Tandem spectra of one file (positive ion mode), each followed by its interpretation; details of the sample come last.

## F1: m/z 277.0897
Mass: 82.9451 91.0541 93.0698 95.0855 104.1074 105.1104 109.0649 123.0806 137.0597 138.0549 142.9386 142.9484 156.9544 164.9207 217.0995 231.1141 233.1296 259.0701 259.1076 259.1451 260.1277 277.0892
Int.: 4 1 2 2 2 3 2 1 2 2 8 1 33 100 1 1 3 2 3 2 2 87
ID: No confident match or formula. It comes off at 0.8 min.

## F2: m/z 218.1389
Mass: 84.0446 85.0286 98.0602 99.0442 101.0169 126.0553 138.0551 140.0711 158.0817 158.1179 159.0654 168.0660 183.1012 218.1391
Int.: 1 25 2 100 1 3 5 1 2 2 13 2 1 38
ion: - [C4H5O2+ (loss of C6H15NO2)] - [C5H7O2+ (loss of C5H13NO2)] - - [C7H8NO2+ (loss of C3H12O2)] - - - [C7H11O4+ (loss of C3H9N)] - - [precursor]
ID: The ion is C10H20NO4+. It comes off at 0.8 min.

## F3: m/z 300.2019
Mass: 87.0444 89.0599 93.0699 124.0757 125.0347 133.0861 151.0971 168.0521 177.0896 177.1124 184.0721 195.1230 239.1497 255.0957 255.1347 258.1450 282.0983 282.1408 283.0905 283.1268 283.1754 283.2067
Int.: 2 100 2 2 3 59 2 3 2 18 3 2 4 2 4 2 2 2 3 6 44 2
ion: - [C4H9O2+] - - - [C6H13O3+ (loss of C6H17NO4)] - - - - - - [C10H23O6+ (loss of C2H7NO)] - - - - - - - [C12H27O7+ (loss of NH3)] -
ID: C12H26O7, seen as [M+NH4]+; assigned to Hexaethylene glycol, OCCOCCOCCOCCOCCOCCO. Class: Organooxygen compounds. It comes off at 1.0 min.
Possible structures for C12H26O7 [M+NH4]+ (probability): Hexaethylene glycol, OCCOCCOCCOCCOCCOCCO: 93% | other: 7%

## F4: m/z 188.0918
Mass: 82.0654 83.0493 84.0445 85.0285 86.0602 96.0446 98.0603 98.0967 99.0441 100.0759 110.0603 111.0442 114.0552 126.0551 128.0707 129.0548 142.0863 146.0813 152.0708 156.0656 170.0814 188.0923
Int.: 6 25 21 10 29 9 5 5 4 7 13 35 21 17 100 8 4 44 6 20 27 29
ion: [C5H8N+ (loss of C3H6O4)] [C5H7O+ (loss of C3H7NO3)] [C4H6NO+ (loss of C4H8O3)] [C4H5O2+ (loss of C4H9NO2)] [C4H8NO+ (loss of C4H6O3)] [C5H6NO+ (loss of C3H8O3)] [C5H8NO+ (loss of C3H6O3)] [C6H12N+ (loss of C2H2O4)] [C5H7O2+ (loss of C3H7NO2)] [C5H10NO+ (loss of C3H4O3)] [C6H8NO+ (loss of C2H6O3)] [C6H7O2+ (loss of C2H7NO2)] [C5H8NO2+ (loss of C3H6O2)] [C6H8NO2+ (loss of C2H6O2)] [C6H10NO2+ (loss of C2H4O2)] [C6H9O3+ (loss of C2H5NO)] - [C6H12NO3+ (loss of C2H2O)] [C8H10NO2+ (loss of 2 H2O)] [C7H10NO3+ (loss of CH4O)] [C8H12NO3+ (loss of H2O)] [precursor]
ID: The ion is C8H14NO4+. Class: Organooxygen compounds. It comes off at 1.1 min.

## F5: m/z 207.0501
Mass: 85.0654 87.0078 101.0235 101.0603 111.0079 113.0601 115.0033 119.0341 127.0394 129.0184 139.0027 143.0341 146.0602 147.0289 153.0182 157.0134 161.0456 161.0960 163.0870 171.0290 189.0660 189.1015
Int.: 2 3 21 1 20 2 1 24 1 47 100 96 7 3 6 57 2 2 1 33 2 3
ion: - - [C4H5O3+ (loss of C3H6O4)] - [C5H3O3+ (loss of C2H8O4)] - - [C4H7O4+ (loss of C3H4O3)] - [C5H5O4+ (loss of C2H6O3)] - [C6H7O4+ (loss of CH2O2 + H2O)] - - [C7H5O4+ (loss of 3 H2O)] [C6H5O5+ (loss of CH6O2)] - - - [C7H7O5+ (loss of 2 H2O)] - -
ID: The ion is C7H11O7+. It comes off at 1.1 min.

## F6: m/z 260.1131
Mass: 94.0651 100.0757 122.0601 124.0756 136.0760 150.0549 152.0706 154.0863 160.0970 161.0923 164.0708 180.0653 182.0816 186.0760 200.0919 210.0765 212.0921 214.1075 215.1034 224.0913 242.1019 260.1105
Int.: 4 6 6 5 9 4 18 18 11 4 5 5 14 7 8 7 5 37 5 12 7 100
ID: Not annotated. It comes off at 1.1 min.

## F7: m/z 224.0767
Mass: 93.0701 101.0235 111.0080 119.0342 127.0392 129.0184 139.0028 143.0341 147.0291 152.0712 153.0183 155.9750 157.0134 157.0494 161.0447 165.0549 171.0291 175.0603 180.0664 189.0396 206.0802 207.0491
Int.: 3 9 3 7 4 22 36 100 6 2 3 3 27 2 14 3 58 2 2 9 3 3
ion: - [C4H5O3+ (loss of C3H9NO4)] - [C4H7O4+ (loss of C3H7NO3)] - [C5H5O4+ (loss of C2H9NO3)] - [C6H7O4+ (loss of CH7NO3)] [C5H7O5+ (loss of C2H7NO2)] - - - [C6H5O5+ (loss of CH9NO2)] - [C6H9O5+ (loss of CH5NO2)] - [C7H7O5+ (loss of 2 H2O + NH3)] - - [C7H9O6+ (loss of H2O + NH3)] - -
ID: C7H14NO7+; most likely C7H10O7 as [M+NH4]+. No structure assigned. Class: Carboxylic acids and derivatives. It comes off at 1.2 min.
Possible structures for C7H10O7 [M+NH4]+ (probability): 3-Hydroxy-3-(methoxycarbonyl)pentanedioic acid, COC(=O)C(O)(CC(=O)O)CC(=O)O: 12% | 2-hydroxy-2-(2-methoxy-2-oxoethyl)butanedioic acid, COC(=O)CC(O)(CC(=O)O)C(=O)O: 8% | other: 80%

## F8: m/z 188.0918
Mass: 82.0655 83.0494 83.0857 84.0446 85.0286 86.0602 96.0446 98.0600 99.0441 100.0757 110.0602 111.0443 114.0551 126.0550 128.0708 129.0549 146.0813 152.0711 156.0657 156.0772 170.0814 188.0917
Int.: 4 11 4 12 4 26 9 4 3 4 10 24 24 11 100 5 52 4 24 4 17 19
ion: [C5H8N+ (loss of C3H6O4)] [C5H7O+ (loss of C3H7NO3)] - [C4H6NO+ (loss of C4H8O3)] - [C4H8NO+ (loss of C4H6O3)] [C5H6NO+ (loss of C3H8O3)] [C5H8NO+ (loss of C3H6O3)] - [C5H10NO+ (loss of C3H4O3)] [C6H8NO+ (loss of C2H6O3)] [C6H7O2+ (loss of C2H7NO2)] [C5H8NO2+ (loss of C3H6O2)] [C6H8NO2+ (loss of C2H6O2)] [C6H10NO2+ (loss of C2H4O2)] [C6H9O3+ (loss of C2H5NO)] [C6H12NO3+ (loss of C2H2O)] - [C7H10NO3+ (loss of CH4O)] - [C8H12NO3+ (loss of H2O)] [precursor]
ID: The ion is C8H14NO4+. Class: Organooxygen compounds. It comes off at 1.2 min.

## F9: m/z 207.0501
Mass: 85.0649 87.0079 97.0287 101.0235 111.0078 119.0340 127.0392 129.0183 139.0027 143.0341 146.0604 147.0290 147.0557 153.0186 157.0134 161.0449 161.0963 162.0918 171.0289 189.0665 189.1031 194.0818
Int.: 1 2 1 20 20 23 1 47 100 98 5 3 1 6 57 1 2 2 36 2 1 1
ion: - - - [C4H5O3+ (loss of C3H6O4)] [C5H3O3+ (loss of C2H8O4)] [C4H7O4+ (loss of C3H4O3)] - [C5H5O4+ (loss of C2H6O3)] - [C6H7O4+ (loss of CH2O2 + H2O)] - - - [C7H5O4+ (loss of 3 H2O)] [C6H5O5+ (loss of CH6O2)] - - - [C7H7O5+ (loss of 2 H2O)] - - -
ID: The ion is C7H11O7+. Class: Carboxylic acids and derivatives. It comes off at 1.2 min.

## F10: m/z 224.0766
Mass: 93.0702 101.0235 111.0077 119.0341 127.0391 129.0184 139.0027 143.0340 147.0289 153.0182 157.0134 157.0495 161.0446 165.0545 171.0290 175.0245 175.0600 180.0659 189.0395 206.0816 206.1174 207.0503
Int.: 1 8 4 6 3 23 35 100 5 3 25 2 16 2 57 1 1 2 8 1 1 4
ion: - [C4H5O3+ (loss of C3H9NO4)] - [C4H7O4+ (loss of C3H7NO3)] - [C5H5O4+ (loss of C2H9NO3)] - [C6H7O4+ (loss of CH7NO3)] [C5H7O5+ (loss of C2H7NO2)] - [C6H5O5+ (loss of CH9NO2)] - [C6H9O5+ (loss of CH5NO2)] - [C7H7O5+ (loss of 2 H2O + NH3)] - - - [C7H9O6+ (loss of H2O + NH3)] - - -
ID: C7H14NO7+; most likely C7H10O7 as [M+NH4]+. No structure assigned. Class: Carboxylic acids and derivatives. It comes off at 1.3 min.
Possible structures for C7H10O7 [M+NH4]+ (probability): 3-Hydroxy-3-(methoxycarbonyl)pentanedioic acid, COC(=O)C(O)(CC(=O)O)CC(=O)O: 12% | 2-hydroxy-2-(2-methoxy-2-oxoethyl)butanedioic acid, COC(=O)CC(O)(CC(=O)O)C(=O)O: 8% | other: 80%

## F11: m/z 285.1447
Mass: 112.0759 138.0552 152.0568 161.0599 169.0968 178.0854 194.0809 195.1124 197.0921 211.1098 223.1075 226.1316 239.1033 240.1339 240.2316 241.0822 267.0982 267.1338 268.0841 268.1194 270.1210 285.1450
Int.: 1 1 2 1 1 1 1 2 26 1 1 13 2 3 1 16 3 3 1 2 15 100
ion: - [C7H8NO2+ (loss of C6H13NO3)] - - - - - [C10H15N2O2+ (loss of C3H6O3)] [C9H13N2O3+ (loss of C4H8O2)] - - [C11H18N2O3+•] [C11H15N2O4+ (loss of C2H6O)] - - [C10H13N2O5+ (loss of C3H8)] - [C13H19N2O4+ (loss of H2O)] - - [C12H18N2O5+•] [precursor]
ID: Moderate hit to Palythene, CC=CNC1=C(OC)C(=NCC(=O)O)CC(O)(CO)C1; C13H20N2O5 as [M+H]+. The formula is firmer than the structure. Could also be CCC=NC1=C(OC)C(=NCC(=O)O)CC(O)(CO)C1. (Carboxylic acids and derivatives). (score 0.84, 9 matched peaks). It comes off at 1.3 min.

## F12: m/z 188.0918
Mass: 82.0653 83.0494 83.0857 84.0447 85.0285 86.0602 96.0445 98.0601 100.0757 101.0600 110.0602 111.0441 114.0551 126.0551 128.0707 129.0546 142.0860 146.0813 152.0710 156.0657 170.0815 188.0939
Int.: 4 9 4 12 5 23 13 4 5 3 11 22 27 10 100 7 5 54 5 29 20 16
ion: - [C5H7O+ (loss of C3H7NO3)] - [C4H6NO+ (loss of C4H8O3)] [C4H5O2+ (loss of C4H9NO2)] [C4H8NO+ (loss of C4H6O3)] [C5H6NO+ (loss of C3H8O3)] [C5H8NO+ (loss of C3H6O3)] [C5H10NO+ (loss of C3H4O3)] - [C6H8NO+ (loss of C2H6O3)] [C6H7O2+ (loss of C2H7NO2)] [C5H8NO2+ (loss of C3H6O2)] [C6H8NO2+ (loss of C2H6O2)] [C6H10NO2+ (loss of C2H4O2)] [C6H9O3+ (loss of C2H5NO)] [C7H12NO2+ (loss of CH2O2)] [C6H12NO3+ (loss of C2H2O)] [C8H10NO2+ (loss of 2 H2O)] [C7H10NO3+ (loss of CH4O)] [C8H12NO3+ (loss of H2O)] [precursor]
ID: The ion is C8H14NO4+. It comes off at 1.3 min.

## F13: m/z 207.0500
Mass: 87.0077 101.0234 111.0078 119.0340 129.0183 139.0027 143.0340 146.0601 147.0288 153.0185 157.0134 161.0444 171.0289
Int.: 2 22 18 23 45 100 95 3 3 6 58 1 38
ion: - [C4H5O3+ (loss of C3H6O4)] [C5H3O3+ (loss of C2H8O4)] [C4H7O4+ (loss of C3H4O3)] [C5H5O4+ (loss of C2H6O3)] - [C6H7O4+ (loss of CH2O2 + H2O)] - - [C7H5O4+ (loss of 3 H2O)] [C6H5O5+ (loss of CH6O2)] - [C7H7O5+ (loss of 2 H2O)]
ID: C7H11O7+; most likely C7H10O7 as [M+H]+. No structure assigned. Class: Carboxylic acids and derivatives. It comes off at 1.3 min.
Possible structures for C7H10O7 [M+H]+ (probability): 2-hydroxy-2-(2-methoxy-2-oxoethyl)butanedioic acid, COC(=O)CC(O)(CC(=O)O)C(=O)O: 34% | 3-Hydroxy-3-(methoxycarbonyl)pentanedioic acid, COC(=O)C(O)(CC(=O)O)CC(=O)O: 7% | other: 59%

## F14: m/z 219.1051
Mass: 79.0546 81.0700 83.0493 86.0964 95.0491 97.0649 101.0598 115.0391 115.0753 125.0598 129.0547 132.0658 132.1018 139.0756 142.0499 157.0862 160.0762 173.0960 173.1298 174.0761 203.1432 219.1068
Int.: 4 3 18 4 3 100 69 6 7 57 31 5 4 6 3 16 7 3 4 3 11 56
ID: No confident match or formula. It comes off at 1.3 min.

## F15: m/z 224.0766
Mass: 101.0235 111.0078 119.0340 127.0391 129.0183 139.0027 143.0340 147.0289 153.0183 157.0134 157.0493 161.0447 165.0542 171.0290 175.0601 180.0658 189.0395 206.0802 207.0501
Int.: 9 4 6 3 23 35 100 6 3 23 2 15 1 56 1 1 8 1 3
ion: [C4H5O3+ (loss of C3H9NO4)] [C5H3O3+ (loss of C2H11NO4)] [C4H7O4+ (loss of C3H7NO3)] - [C5H5O4+ (loss of C2H9NO3)] - [C6H7O4+ (loss of CH7NO3)] [C5H7O5+ (loss of C2H7NO2)] - [C6H5O5+ (loss of CH9NO2)] - [C6H9O5+ (loss of CH5NO2)] - [C7H7O5+ (loss of 2 H2O + NH3)] - - [C7H9O6+ (loss of H2O + NH3)] - -
ID: C7H14NO7+; most likely C7H10O7 as [M+NH4]+. No structure assigned. Class: Carboxylic acids and derivatives. It comes off at 1.4 min.
Possible structures for C7H10O7 [M+NH4]+ (probability): 3-Hydroxy-3-(methoxycarbonyl)pentanedioic acid, COC(=O)C(O)(CC(=O)O)CC(=O)O: 12% | 2-hydroxy-2-(2-methoxy-2-oxoethyl)butanedioic acid, COC(=O)CC(O)(CC(=O)O)C(=O)O: 8% | other: 80%

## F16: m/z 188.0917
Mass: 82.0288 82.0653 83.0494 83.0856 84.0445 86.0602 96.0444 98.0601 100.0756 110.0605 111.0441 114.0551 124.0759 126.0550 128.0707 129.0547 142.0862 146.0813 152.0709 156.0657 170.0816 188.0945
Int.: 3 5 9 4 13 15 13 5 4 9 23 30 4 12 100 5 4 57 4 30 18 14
ion: - [C5H8N+ (loss of C3H6O4)] [C5H7O+ (loss of C3H7NO3)] [C6H11+ (loss of C2H3NO4)] [C4H6NO+ (loss of C4H8O3)] [C4H8NO+ (loss of C4H6O3)] [C5H6NO+ (loss of C3H8O3)] [C5H8NO+ (loss of C3H6O3)] [C5H10NO+ (loss of C3H4O3)] [C6H8NO+ (loss of C2H6O3)] [C6H7O2+ (loss of C2H7NO2)] [C5H8NO2+ (loss of C3H6O2)] [C7H10NO+ (loss of CH2O2 + H2O)] [C6H8NO2+ (loss of C2H6O2)] [C6H10NO2+ (loss of C2H4O2)] [C6H9O3+ (loss of C2H5NO)] [C7H12NO2+ (loss of CH2O2)] [C6H12NO3+ (loss of C2H2O)] [C8H10NO2+ (loss of 2 H2O)] [C7H10NO3+ (loss of CH4O)] [C8H12NO3+ (loss of H2O)] -
ID: The ion is C8H14NO4+. Class: Organooxygen compounds. It comes off at 1.4 min.

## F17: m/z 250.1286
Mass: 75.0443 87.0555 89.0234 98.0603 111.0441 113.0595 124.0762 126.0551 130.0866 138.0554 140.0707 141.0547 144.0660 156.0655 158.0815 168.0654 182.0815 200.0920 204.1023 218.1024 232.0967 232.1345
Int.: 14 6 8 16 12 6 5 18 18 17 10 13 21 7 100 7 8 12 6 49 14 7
ion: [C3H7O2+ (loss of C7H13NO4)] - [C3H5O3+ (loss of C7H15NO3)] [C5H8NO+ (loss of C5H12O5)] [C6H7O2+ (loss of C4H13NO4)] [C6H9O2+ (loss of C4H11NO4)] [C7H10NO+ (loss of C3H10O5)] [C6H8NO2+ (loss of C4H12O4)] [C6H12NO2+ (loss of C4H8O4)] [C7H8NO2+ (loss of C3H12O4)] [C7H10NO2+ (loss of C3H10O4)] [C7H9O3+ (loss of C3H11NO3)] [C6H10NO3+ (loss of C4H10O3)] [C7H10NO3+ (loss of C3H10O3)] [C7H12NO3+ (loss of C3H8O3)] [C8H10NO3+ (loss of C2H10O3)] [C9H12NO3+ (loss of CH8O3)] [C9H14NO4+ (loss of CH6O2)] - [C9H16NO5+ (loss of CH4O)] - -
ID: C10H20NO6+; most likely C10H19NO6 as [M+H]+. No structure assigned. It comes off at 1.4 min.
Possible structures for C10H19NO6 [M+H]+ (probability): COC1OC(CO)C(O)C(OC)C1NC(C)=O: 10% | COC1OC(CO)C(OC)C(O)C1NC(C)=O: 6% | other: 84%

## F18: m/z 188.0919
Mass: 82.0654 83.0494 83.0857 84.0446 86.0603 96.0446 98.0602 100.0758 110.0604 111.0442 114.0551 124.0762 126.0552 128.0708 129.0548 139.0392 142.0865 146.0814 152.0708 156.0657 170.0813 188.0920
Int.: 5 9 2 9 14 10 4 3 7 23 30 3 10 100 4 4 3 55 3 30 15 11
ion: [C5H8N+ (loss of C3H6O4)] [C5H7O+ (loss of C3H7NO3)] - [C4H6NO+ (loss of C4H8O3)] [C4H8NO+ (loss of C4H6O3)] [C5H6NO+ (loss of C3H8O3)] [C5H8NO+ (loss of C3H6O3)] - [C6H8NO+ (loss of C2H6O3)] [C6H7O2+ (loss of C2H7NO2)] [C5H8NO2+ (loss of C3H6O2)] - [C6H8NO2+ (loss of C2H6O2)] [C6H10NO2+ (loss of C2H4O2)] - [C7H7O3+ (loss of CH7NO)] - [C6H12NO3+ (loss of C2H2O)] - [C7H10NO3+ (loss of CH4O)] [C8H12NO3+ (loss of H2O)] [precursor]
ID: The ion is C8H14NO4+. Class: Organooxygen compounds. It comes off at 1.5 min.

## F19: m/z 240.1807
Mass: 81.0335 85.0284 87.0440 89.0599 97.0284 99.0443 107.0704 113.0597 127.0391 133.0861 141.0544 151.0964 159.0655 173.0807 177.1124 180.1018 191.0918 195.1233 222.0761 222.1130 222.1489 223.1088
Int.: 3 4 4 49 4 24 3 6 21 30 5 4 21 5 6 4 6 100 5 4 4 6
ion: - [C4H5O2+ (loss of C6H21NO3)] [C4H7O2+ (loss of C6H19NO3)] [C4H9O2+ (loss of C6H17NO3)] [C5H5O2+ (loss of C5H21NO3)] [C5H7O2+ (loss of C5H19NO3)] - [C6H9O2+ (loss of C4H17NO3)] - - - [C6H15O4+ (loss of C4H11NO)] - - [C8H17O4+ (loss of C2H9NO)] - - [C8H19O5+ (loss of C2H7N)] - - - -
ID: C10H26NO5+; most likely C10H22O5 as [M+NH4]+. No structure assigned. It comes off at 1.5 min.

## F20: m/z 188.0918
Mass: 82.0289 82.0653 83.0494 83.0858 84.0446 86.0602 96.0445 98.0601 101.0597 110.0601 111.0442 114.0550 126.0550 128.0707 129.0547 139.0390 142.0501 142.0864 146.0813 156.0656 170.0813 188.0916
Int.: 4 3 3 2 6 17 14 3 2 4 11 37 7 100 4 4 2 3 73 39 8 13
ion: - - - - [C4H6NO+ (loss of C4H8O3)] [C4H8NO+ (loss of C4H6O3)] [C5H6NO+ (loss of C3H8O3)] - - [C6H8NO+ (loss of C2H6O3)] [C6H7O2+ (loss of C2H7NO2)] [C5H8NO2+ (loss of C3H6O2)] [C6H8NO2+ (loss of C2H6O2)] [C6H10NO2+ (loss of C2H4O2)] [C6H9O3+ (loss of C2H5NO)] - - - [C6H12NO3+ (loss of C2H2O)] [C7H10NO3+ (loss of CH4O)] [C8H12NO3+ (loss of H2O)] [precursor]
ID: The ion is C8H14NO4+. Class: Organooxygen compounds. It comes off at 1.6 min.

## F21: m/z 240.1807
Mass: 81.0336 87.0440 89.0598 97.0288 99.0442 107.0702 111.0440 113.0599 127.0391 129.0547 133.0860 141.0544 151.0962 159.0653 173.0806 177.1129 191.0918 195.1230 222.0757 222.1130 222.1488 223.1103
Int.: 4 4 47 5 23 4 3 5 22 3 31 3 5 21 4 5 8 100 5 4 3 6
ion: [C5H5O+ (loss of C5H21NO4)] - [C4H9O2+ (loss of C6H17NO3)] [C5H5O2+ (loss of C5H21NO3)] [C5H7O2+ (loss of C5H19NO3)] - - [C6H9O2+ (loss of C4H17NO3)] - - - - [C6H15O4+ (loss of C4H11NO)] - - [C8H17O4+ (loss of C2H9NO)] - [C8H19O5+ (loss of C2H7N)] - - - -
ID: C10H26NO5+; most likely C10H22O5 as [M+NH4]+. No structure assigned. It comes off at 1.6 min.

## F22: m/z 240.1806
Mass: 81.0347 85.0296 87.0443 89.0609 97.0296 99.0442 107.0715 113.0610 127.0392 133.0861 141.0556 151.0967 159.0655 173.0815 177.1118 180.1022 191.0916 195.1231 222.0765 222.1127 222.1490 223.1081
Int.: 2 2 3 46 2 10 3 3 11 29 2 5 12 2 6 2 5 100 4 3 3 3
ion: - - - - - [C5H7O2+ (loss of C5H19NO3)] - - - - - [C6H15O4+ (loss of C4H11NO)] - - [C8H17O4+ (loss of C2H9NO)] - - [C8H19O5+ (loss of C2H7N)] - - - -
ID: C10H26NO5+; most likely C10H22O5 as [M+NH4]+. No structure assigned. It comes off at 1.7 min.

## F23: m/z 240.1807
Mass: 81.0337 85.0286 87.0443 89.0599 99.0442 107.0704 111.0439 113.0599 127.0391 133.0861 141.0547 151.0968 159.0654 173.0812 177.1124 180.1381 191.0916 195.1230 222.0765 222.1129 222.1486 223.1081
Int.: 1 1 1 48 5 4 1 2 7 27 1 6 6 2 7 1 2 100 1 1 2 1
ion: - - - [C4H9O2+ (loss of C6H17NO3)] [C5H7O2+ (loss of C5H19NO3)] [C4H11O3+ (loss of C6H15NO2)] - - - - - [C6H15O4+ (loss of C4H11NO)] - - [C8H17O4+ (loss of C2H9NO)] - - [C8H19O5+ (loss of C2H7N)] - - - -
ID: C10H26NO5+; most likely C10H22O5 as [M+NH4]+. No structure assigned. It comes off at 1.7 min.

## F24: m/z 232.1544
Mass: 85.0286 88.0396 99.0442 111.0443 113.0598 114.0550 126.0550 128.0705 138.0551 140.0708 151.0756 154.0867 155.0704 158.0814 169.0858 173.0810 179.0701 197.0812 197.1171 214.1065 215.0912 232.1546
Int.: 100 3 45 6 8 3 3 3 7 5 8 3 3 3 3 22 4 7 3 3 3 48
ion: [C4H5O2+ (loss of C7H17NO2)] - [C5H7O2+ (loss of C6H15NO2)] [C6H7O2+ (loss of C5H15NO2)] [C6H9O2+ (loss of C5H13NO2)] - - - - - [C9H11O2+ (loss of C2H11NO2)] - - - - [C8H13O4+ (loss of C3H9N)] - - - - - [precursor]
ID: acylcarnitine; CAR 4:0; C11H21NO4; [M+H]+. It comes off at 1.7 min.

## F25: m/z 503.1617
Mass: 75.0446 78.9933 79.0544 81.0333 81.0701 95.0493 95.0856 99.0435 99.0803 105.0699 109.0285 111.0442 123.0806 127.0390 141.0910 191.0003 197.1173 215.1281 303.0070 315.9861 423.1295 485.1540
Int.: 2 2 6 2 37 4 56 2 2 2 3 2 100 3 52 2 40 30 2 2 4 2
ion: - - [C6H7+] - [C6H9+] - [C7H11+] - - - - - [C8H11O+] - [C8H13O2+] - [C11H17O3+] [C11H19O4+] - - - -
ID: Level 4: C18H31O16+. It comes off at 1.8 min.

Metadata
Source given for the study: Ocean Environmental Samples
Mass spectrometer: Q Exactive
Method: Q Exactive
Dataset: 220420 EcoHABMBARI0421 EnvMetabOrbi
Accession: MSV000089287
